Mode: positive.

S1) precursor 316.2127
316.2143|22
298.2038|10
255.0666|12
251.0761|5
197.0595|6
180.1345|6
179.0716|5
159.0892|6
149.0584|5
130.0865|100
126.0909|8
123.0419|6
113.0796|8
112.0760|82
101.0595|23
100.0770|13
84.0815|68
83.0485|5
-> Ion C16H30NO5+, likely [M+H]+ of C16H29NO5; structure open. Eluted at 193 s.
Peak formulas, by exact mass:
- 83.0485: C5H7O+
- 84.0815: C5H10N+
- 100.0770: C5H10NO+
- 101.0595: C5H9O2+
- 112.0760: C6H10NO+
- 126.0909: C7H12NO+
- 130.0865: C6H12NO2+
- 298.2038: C16H28NO4+
- 316.2143: C16H30NO5+ (precursor)

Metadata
Source: Rhinoceros unicornis
Acquired on: maXis
Study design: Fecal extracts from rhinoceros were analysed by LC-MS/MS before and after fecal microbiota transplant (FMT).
This injection: material: feces; method: maXis C18 UHPLC positive; extract: methanol
Project: SD Zoo - Rhino FMT - Maxis
Keywords: Rhino, fecal
Accession: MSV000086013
